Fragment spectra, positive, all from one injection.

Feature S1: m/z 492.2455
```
[60.081, 4]
[70.065, 17] = C4H8N+
[72.081, 36] = C4H10N+
[74.060, 33] = C3H8NO+
[84.044, 9] = C4H6NO+
[84.081, 5] = C5H10N+
[85.028, 13] = C4H5O2+
[86.097, 20] = C5H12N+
[87.055, 6] = C3H7N2O+
[103.039, 4] = C4H7O3+
[114.092, 6] = C6H12NO+
[120.081, 5] = C8H10N+
[130.066, 7] = C9H8N+
[132.081, 5] = C9H10N+
[136.076, 4] = C8H10NO+
[147.117, 5] = C11H15+
[159.092, 12] = C10H11N2+
[159.113, 100] = C7H15N2O2+
[160.117, 9]
[185.165, 5] = C10H21N2O+
[187.108, 46] = C8H15N2O3+
[188.071, 63] = C11H10NO2+
[188.111, 4]
[189.074, 10]
[201.124, 4] = C9H17N2O3+
[205.097, 52] = C11H13N2O2+
[206.101, 5]
[213.160, 5] = C11H21N2O2+
[229.155, 4] = C11H21N2O3+
[243.134, 5] = C11H19N2O4+
[245.092, 11] = C13H13N2O3+
[260.140, 8] = C14H18N3O2+
[288.135, 6] = C15H18N3O3+
[288.156, 21] = C12H22N3O5+
[306.145, 91] = C15H20N3O4+ (loss of C8H14N2O3)
[307.148, 10]
```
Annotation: Likely formula C23H33N5O7 ([M+H]+, ion C23H34N5O7+). Retention time: 2.7 min.
Structure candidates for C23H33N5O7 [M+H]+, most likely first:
  21% CC(C)C(NC(=O)C(N)CO)C(=O)NC(C(=O)NC(Cc1c[nH]c2ccccc12)C(=O)O)C(C)O (in silico)
  79% something else

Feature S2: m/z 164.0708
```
[55.055, 3]
[57.070, 5]
[89.060, 5]
[120.081, 4]
[136.076, 100] = C8H10NO+ (loss of CO)
[137.079, 8]
[140.071, 2]
[164.071, 28] = C9H10NO2+ precursor
```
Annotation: Ion formula C9H10NO2+; adduct and structure open. Retention time: 2.7 min.

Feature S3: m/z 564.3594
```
[87.044, 11] = C4H7O2+
[89.060, 100] = C4H9O2+ (piece *CCOCCO)
[90.063, 4]
[131.071, 3] = C6H11O3+
[133.086, 60] = C6H13O3+ (piece *CCOCCOCCO)
[134.090, 4]
[177.112, 13] = C8H17O4+ (piece *CCOCCOCCOCCO)
[221.138, 2] = C10H21O5+ (piece *CCOCCOCCOCCOCCO)
[313.071, 3]
```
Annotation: Putatively dodecaethylene glycol (C24H50O13, [M+NH4]+): OCCOCCOCCOCCOCCOCCOCCOCCOCCOCCOCCOCCO. Retention time: 2.7 min.

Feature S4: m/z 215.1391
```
[58.996, 4]
[67.055, 3]
[69.070, 2]
[70.065, 5] = C4H8N+ (loss of C6H11NO3)
[72.081, 4]
[79.879, 2]
[81.070, 3]
[81.924, 2]
[84.081, 2]
[84.960, 4]
[85.029, 6] = C4H5O2+ (loss of C6H14N2O)
[90.064, 2]
[91.892, 5]
[95.049, 2]
[95.086, 3]
[97.065, 3]
[109.065, 3]
[109.101, 3]
[112.113, 3]
[121.102, 5] = C9H13+ (loss of CH6N2O3)
[123.080, 3]
[133.101, 3]
[135.117, 4]
[147.027, 2]
[154.059, 2]
[155.071, 3]
[163.112, 3]
[170.063, 3]
[179.118, 15] = C10H15N2O+ (loss of 2 H2O)
[183.066, 3]
[192.978, 2]
[197.129, 100] = C10H17N2O2+ (loss of H2O)
[198.059, 5]
[198.133, 12]
[213.094, 2]
[215.139, 12] = C10H19N2O3+ precursor
```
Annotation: Ion formula C10H19N2O3+; adduct and structure open. Retention time: 2.7 min.

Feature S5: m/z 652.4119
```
[70.065, 2]
[73.065, 2] = C4H9O+
[87.044, 14] = C4H7O2+
[89.060, 100] = C4H9O2+
[90.063, 4]
[131.071, 3] = C6H11O3+
[133.086, 53] = C6H13O3+
[134.090, 3]
[175.097, 2] = C8H15O4+
[177.112, 9] = C8H17O4+
```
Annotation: Tentative: HO-PEG14-OH (C28H58O15, [M+NH4]+), C(COCCO)OCCOCCOCCOCCOCCOCCOCCOCCOCCOCCOCCOCCO, or a close isomer. Retention time: 2.9 min.

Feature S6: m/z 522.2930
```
[69.070, 4] = C5H9+
[70.065, 13] = C4H8N+
[72.081, 13] = C4H10N+
[81.070, 5] = C6H9+
[84.081, 8] = C5H10N+
[85.029, 7] = C4H5O2+
[86.097, 100] = C5H12N+
[87.100, 6]
[89.060, 11]
[95.086, 5] = C7H11+
[105.070, 6] = C8H9+
[109.101, 7] = C8H13+
[113.125, 4]
[116.071, 4] = C5H10NO2+
[120.081, 13] = C8H10N+
[133.086, 7]
[136.076, 15] = C8H10NO+
[143.118, 37] = C7H15N2O+
[165.055, 8] = C9H9O3+
[170.960, 4]
[171.113, 23] = C8H15N2O2+
[180.102, 8] = C10H14NO2+
[182.082, 13] = C9H12NO3+
[228.134, 7] = C10H18N3O3+
[239.103, 8] = C11H15N2O4+
[239.176, 8] = C13H23N2O2+
[248.117, 4]
[248.204, 4]
[284.197, 7] = C14H26N3O3+
[325.946, 5]
[352.187, 9] = C17H26N3O5+ (loss of C8H14N2O2)
[356.732, 5]
[426.124, 5]
[426.412, 4]
[426.441, 4]
[480.799, 4]
```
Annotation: Likely formula C25H39N5O7 ([M+H]+, ion C25H40N5O7+). Likely class: Polypeptides. Retention time: 2.9 min.

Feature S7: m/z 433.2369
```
[60.081, 19] = C3H10N+
[67.055, 4] = C5H7+
[81.070, 7] = C6H9+
[84.081, 4]
[85.029, 100] = C4H5O2+
[86.032, 3]
[95.049, 4]
[109.101, 6] = C8H13+
[122.027, 7] = C3H8NO2S+
[123.117, 8] = C9H15+
[130.087, 23] = C6H12NO2+
[133.101, 5] = C10H13+
[144.102, 18] = C7H14NO2+
[148.097, 3]
[151.112, 12] = C10H15O+
[169.122, 9] = C10H17O2+
[253.144, 26] = C14H21O4+ (loss of C6H16N2O2S)
[254.147, 4]
[298.201, 4]
[433.237, 42] = C20H37N2O6S+ precursor
```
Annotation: Likely formula C20H36N2O6S ([M+H]+, ion C20H37N2O6S+). Retention time: 2.8 min.
Structure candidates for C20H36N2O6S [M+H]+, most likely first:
  14% CCCCCC=CC(CC(=O)OC(CC(=O)[O-])C[N+](C)(C)C)SCC(N)C(=O)O (in silico)
  3% CCCCCC=CC(CC(=O)OC(CCC(=O)[O-])[N+](C)(C)C)SCC(N)C(=O)O (in silico)
  83% something else

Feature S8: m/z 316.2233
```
[70.065, 3]
[72.081, 4]
[84.081, 4] = C5H10N+
[86.097, 100] = C5H12N+
[87.100, 5]
[132.102, 10] = C6H14NO2+ (loss of C9H16N2O2)
[157.134, 90] = C8H17N2O+ (loss of C7H13NO3)
[158.137, 8]
[185.129, 35] = C9H17N2O2+ (loss of C6H13NO2)
[186.132, 3]
[203.139, 3]
[245.186, 4] = C12H25N2O3+ (loss of C3H5NO)
```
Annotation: Likely formula C15H29N3O4 ([M+H]+, ion C15H30N3O4+). Retention time: 2.6 min.
Structure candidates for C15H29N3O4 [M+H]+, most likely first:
  8% Ala-Ile-Ile, CCC(C)C(NC(=O)C(NC(=O)C(C)N)C(C)CC)C(=O)O
  6% Ala-Ile-Leu, CCC(C)C(NC(=O)C(C)N)C(=O)NC(CC(C)C)C(=O)O
  5% Ala-Leu-Ile, CCC(C)C(NC(=O)C(CC(C)C)NC(=O)C(C)N)C(=O)O
  3% Ala-Leu-Leu, CC(C)CC(NC(=O)C(CC(C)C)NC(=O)C(C)N)C(=O)O
  78% something else

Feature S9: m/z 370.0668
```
[70.065, 8] = C4H8N+
[72.081, 3]
[83.061, 3]
[86.097, 13]
[108.044, 8] = C6H6NO+
[110.060, 66] = C6H8NO+
[111.063, 3]
[121.052, 6]
[124.076, 2]
[126.055, 61] = C6H8NO2+
[127.059, 3]
[138.055, 97] = C7H8NO2+
[139.059, 7]
[139.063, 13]
[140.017, 3]
[156.066, 21]
[170.027, 69]
[171.031, 5]
[172.023, 2]
[175.119, 3]
[177.055, 11]
[178.058, 3]
[181.041, 7]
[196.145, 4]
[201.047, 27]
[202.050, 3]
[272.172, 3]
[322.063, 2]
[336.078, 3]
[337.087, 9]
[338.090, 3]
[361.240, 3]
[370.067, 100] = C15H14F2N3O4S+ precursor
```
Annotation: Likely formula C15H13F2N3O4S ([M+H]+, ion C15H14F2N3O4S+). Retention time: 2.6 min.
Structure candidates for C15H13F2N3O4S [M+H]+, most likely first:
  30% COc1c(CS(=O)c2nc3ccc(OC(F)F)cc3[nH]2)[nH]ccc1=O
  3% COc1c(CSc2nc3cc(O)c(OC(F)F)cc3[nH]2)[nH]ccc1=O (in silico)
  67% something else

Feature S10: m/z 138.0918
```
[55.935, 1]
[56.965, 3]
[67.055, 4] = C5H7+ (loss of C3H5NO)
[69.070, 3] = C5H9+ (loss of C3H3NO)
[79.054, 1]
[81.070, 2] = C6H9+ (loss of C2H3NO)
[91.054, 2] = C7H7+ (loss of CH5NO)
[93.070, 11] = C7H9+ (loss of CH3NO)
[94.065, 1]
[95.073, 9]
[95.086, 10] = C7H11+ (loss of HNCO)
[96.045, 1]
[96.081, 1]
[97.065, 1]
[110.060, 2] = C6H8NO+ (loss of C2H4)
[110.097, 39] = C7H12N+ (loss of CO)
[111.100, 3]
[111.969, 1]
[113.964, 2]
[120.081, 13] = C8H10N+ (loss of H2O)
[121.065, 21] = C8H9O+ (loss of NH3)
[122.069, 2]
[123.068, 3]
[128.951, 2]
[138.092, 100] = C8H12NO+ precursor
```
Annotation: Ion formula C8H12NO+; adduct and structure open. Retention time: 2.7 min.

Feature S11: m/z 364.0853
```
[60.045, 3]
[70.065, 6] = C4H8N+
[72.081, 4]
[84.081, 4] = C5H10N+
[85.029, 3]
[86.097, 15] = C5H12N+
[91.891, 2]
[97.065, 2]
[107.049, 3]
[109.101, 3]
[116.071, 2]
[119.086, 2]
[120.081, 6] = C8H10N+
[124.076, 5] = C7H10NO+
[129.103, 2]
[135.081, 3]
[136.076, 6] = C8H10NO+
[140.017, 100] = C6H6NOS+
[141.020, 4]
[143.118, 5]
[152.071, 4] = C8H10NO2+
[165.055, 31] = C9H9O3+ (loss of C8H9NO3S)
[166.058, 4]
[166.086, 3]
[173.128, 2]
[177.055, 11] = C10H9O3+ (loss of C7H9NO3S)
[181.086, 4] = C10H13O3+ (loss of C7H5NO3S)
[182.027, 43] = C8H8NO2S+ (loss of C9H10O4)
[183.031, 3]
[194.081, 6] = C10H12NO3+ (loss of C7H6O3S)
[195.102, 4] = C11H15O3+ (loss of C6H3NO3S)
[204.032, 4] = C7H10NO4S+ (loss of C10H8O2)
[225.112, 4]
[227.129, 3]
[253.153, 5]
[346.201, 2]
```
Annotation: Likely formula C17H17NO6S ([M+H]+, ion C17H18NO6S+). Retention time: 2.8 min.

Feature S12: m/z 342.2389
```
[70.065, 91] = C4H8N+
[71.069, 4]
[72.081, 9] = C4H10N+
[84.081, 5] = C5H10N+
[85.028, 7]
[86.097, 65] = C5H12N+
[89.060, 3]
[93.070, 2]
[110.071, 4]
[116.071, 4] = C5H10NO2+
[120.081, 7]
[129.103, 2] = C6H13N2O+
[130.087, 5]
[135.081, 4]
[138.055, 2]
[140.017, 5]
[156.077, 2]
[166.032, 4]
[182.027, 6]
[183.150, 18] = C10H19N2O+ (loss of C7H13NO3)
[184.153, 2]
[185.165, 16]
[199.181, 16]
[208.043, 12]
[209.046, 4]
[210.039, 3]
[211.144, 13] = C11H19N2O2+ (loss of C6H13NO2)
[213.160, 5]
[227.176, 5]
[229.155, 100] = C11H21N2O3+ (loss of C6H11NO)
[230.158, 13]
[231.171, 2]
[246.076, 3]
[247.080, 2]
[271.075, 3]
[342.240, 14] = C17H32N3O4+ precursor
```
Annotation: Formula C17H31N3O4, ion [M+H]+. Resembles diprotin A (C(C)(CC)C(NC(=O)C1CCCN1C(=O)C(N)C(C)CC)C(=O)O) but not peak for peak; possibly an isomer. Retention time: 2.6 min.

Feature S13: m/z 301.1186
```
[72.081, 6] = C4H10N+
[86.097, 13]
[89.060, 2]
[93.057, 5]
[94.065, 7] = C6H8N+
[96.044, 6] = C5H6NO+
[108.045, 18] = C6H6NO+ (loss of C10H11NO3)
[109.052, 2]
[116.071, 3]
[122.060, 5] = C7H8NO+ (loss of C9H9NO3)
[124.040, 100] = C6H6NO2+ (loss of C10H11NO2)
[124.076, 3]
[125.043, 7]
[129.102, 15]
[136.076, 11] = C8H10NO+ (loss of C8H7NO3)
[143.118, 3]
[144.081, 4]
[146.118, 13]
[152.071, 2]
[157.097, 3]
[166.050, 22] = C8H8NO3+ (loss of C8H9NO)
[180.102, 25] = C10H14NO2+ (loss of C6H3NO2)
[259.108, 79] = C14H15N2O3+ (loss of C2H2O)
[260.111, 13]
[283.108, 27] = C16H15N2O3+ (loss of H2O)
[284.111, 5]
[301.118, 8] = C16H17N2O4+ precursor
```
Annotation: Ion formula C16H17N2O4+; adduct and structure open. Likely class: Benzene and substituted derivatives. Retention time: 2.7 min.

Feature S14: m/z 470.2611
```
[70.065, 40] = C4H8N+
[72.081, 20] = C4H10N+
[84.045, 49] = C4H6NO+
[84.081, 16] = C5H10N+
[86.097, 39] = C5H12N+
[91.892, 6]
[101.071, 100] = C4H9N2O+
[110.071, 12] = C5H8N3+
[116.071, 5] = C5H10NO2+
[120.081, 24] = C8H10N+
[129.066, 6] = C5H9N2O2+
[130.087, 6] = C6H12NO2+
[132.102, 19] = C6H14NO2+
[136.076, 5] = C8H10NO+
[137.097, 7] = C9H13O+
[138.055, 11] = C7H8NO2+
[156.077, 12] = C6H10N3O2+
[177.055, 8] = C10H9O3+
[178.059, 5]
[180.102, 11] = C10H14NO2+
[183.113, 74] = C9H15N2O2+
[184.117, 7]
[197.129, 17] = C10H17N2O2+
[211.108, 27] = C10H15N2O3+
[228.135, 5] = C10H18N3O3+
[229.155, 6] = C11H21N2O3+
[242.150, 26] = C11H20N3O3+
[243.134, 39] = C11H19N2O4+
[260.160, 8] = C11H22N3O4+
[273.123, 5]
[294.160, 21] = C18H20N3O+ (loss of C3H16N2O6)
[322.184, 6]
[339.167, 28] = C15H23N4O5+ (loss of C6H13NO2)
[340.170, 7]
[349.206, 5]
[383.200, 9]
```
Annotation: Likely formula C21H35N5O7 ([M+H]+, ion C21H36N5O7+). Retention time: 2.8 min.

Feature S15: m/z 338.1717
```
[70.066, 22] = C4H8N+
[71.001, 6]
[72.081, 32] = C4H10N+
[84.081, 27] = C5H10N+
[85.028, 7] = C4H5O2+
[86.096, 27] = C5H12N+
[91.891, 16]
[116.071, 11] = C5H10NO2+
[121.065, 12] = C8H9O+
[122.060, 9] = C7H8NO+
[124.076, 41] = C7H10NO+
[130.087, 8] = C6H12NO2+
[164.071, 32] = C9H10NO2+ (loss of C7H14N2O3)
[166.087, 8] = C9H12NO2+ (loss of C7H12N2O3)
[168.102, 32] = C9H14NO2+ (loss of C7H10N2O3)
[175.039, 27] = C10H7O3+ (loss of C6H17N3O2)
[180.102, 9] = C10H14NO2+ (loss of C6H10N2O3)
[181.066, 8] = C13H9O+ (loss of C3H15N3O4)
[182.082, 9] = C9H12NO3+ (loss of C7H12N2O2)
[192.102, 11] = C11H14NO2+ (loss of C5H10N2O3)
[194.082, 10] = C10H12NO3+ (loss of C6H12N2O2)
[198.068, 31] = C13H10O2+•
[207.065, 100] = C11H11O4+ (loss of C5H13N3O)
[208.069, 10]
[210.114, 7] = C11H16NO3+ (loss of C5H8N2O2)
[210.124, 9] = C10H16N3O2+ (loss of C6H8O3)
[229.032, 8]
[234.112, 8] = C13H16NO3+ (loss of C3H8N2O2)
[240.034, 8]
[245.863, 6]
[287.139, 13]
[302.175, 20]
[310.780, 8]
[313.702, 7]
[320.186, 15]
[321.145, 20] = C16H21N2O5+ (loss of NH3)
```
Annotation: Best ion formula, uncertain: C16H24N3O5+. Retention time: 2.8 min.

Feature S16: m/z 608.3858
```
[86.097, 2]
[87.044, 12] = C4H7O2+
[89.060, 100] = C4H9O2+
[90.063, 4]
[131.071, 3]
[133.086, 56] = C6H13O3+
[134.090, 3]
[177.112, 13] = C8H17O4+
```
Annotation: C26H54O14, [M+NH4]+: HO-PEG13-OH or an isomer (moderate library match). OCCOCCOCCOCCOCCOCCOCCOCCOCCOCCOCCOCCOCCO. Retention time: 2.8 min.

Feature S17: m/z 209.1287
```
[67.055, 3]
[72.045, 3]
[72.081, 26] = C4H10N+ (loss of C7H7NO2)
[84.960, 6]
[85.029, 4]
[87.044, 4] = C4H7O2+ (loss of C7H10N2)
[95.086, 4] = C7H11+ (loss of C4H6N2O2)
[105.070, 4] = C8H9+ (loss of C3H8N2O2)
[107.086, 4]
[110.060, 3]
[114.092, 42] = C6H12NO+ (loss of C5H5NO)
[115.095, 3]
[119.086, 3]
[121.065, 6] = C8H9O+ (loss of C3H8N2O)
[121.101, 4]
[122.060, 5] = C7H8NO+ (loss of C4H9NO)
[122.097, 51] = C8H12N+ (loss of C3H5NO2)
[123.081, 6] = C8H11O+ (loss of C3H6N2O)
[123.100, 5]
[124.076, 70] = C7H10NO+ (loss of C4H7NO)
[131.086, 3]
[138.092, 8] = C8H12NO+ (loss of C3H5NO)
[139.123, 43] = C8H15N2+ (loss of C3H2O2)
[149.060, 4] = C9H9O2+ (loss of C2H8N2)
[149.096, 3]
[149.107, 4] = C9H13N2+ (loss of C2H4O2)
[150.092, 8] = C9H12NO+ (loss of C2H5NO)
[164.107, 18] = C10H14NO+ (loss of CH3NO)
[165.091, 4]
[167.118, 6] = C9H15N2O+ (loss of C2H2O)
[168.077, 4]
[168.102, 4] = C9H14NO2+ (loss of C2H3N)
[181.134, 100] = C10H17N2O+ (loss of CO)
[182.137, 14]
[191.118, 4]
[192.102, 14] = C11H14NO2+ (loss of NH3)
```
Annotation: Ion formula C11H17N2O2+; adduct and structure open. Retention time: 2.8 min.

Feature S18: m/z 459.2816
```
[70.065, 5] = C4H8N+
[72.081, 8] = C4H10N+
[81.070, 3]
[84.081, 3]
[85.029, 13] = C4H5O2+
[86.097, 100] = C5H12N+
[87.100, 5]
[89.060, 4]
[118.086, 4] = C5H12NO2+
[133.101, 2]
[140.017, 4]
[141.103, 2]
[144.102, 2]
[183.113, 5] = C9H15N2O2+
[201.124, 64] = C9H17N2O3+
[202.127, 6]
[229.118, 47] = C10H17N2O4+
[230.122, 5]
[231.171, 24] = C11H23N2O3+
[297.181, 3]
[342.203, 7] = C16H28N3O5+ (loss of C5H11NO2)
```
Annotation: Likely formula C21H38N4O7 ([M+H]+, ion C21H39N4O7+). Retention time: 2.9 min.
Structure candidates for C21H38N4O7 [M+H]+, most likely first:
  16% CC(C)CC(NC(=O)C(NC(=O)C(N)CCC(=O)O)C(C)C)C(=O)NC(C(=O)O)C(C)C (in silico)
  84% something else

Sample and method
Organism or sample type: Homo sapiens
Mass spectrometer: Q Exactive
Study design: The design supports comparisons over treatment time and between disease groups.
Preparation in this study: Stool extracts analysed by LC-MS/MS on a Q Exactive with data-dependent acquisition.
This injection: material: feces; time: week 0; clinical group: inflammatory bowel disease
Data set: Untargeted Metabolomics Samples UCSD
Tags: untargeted metabolomics, LCMS
Accession: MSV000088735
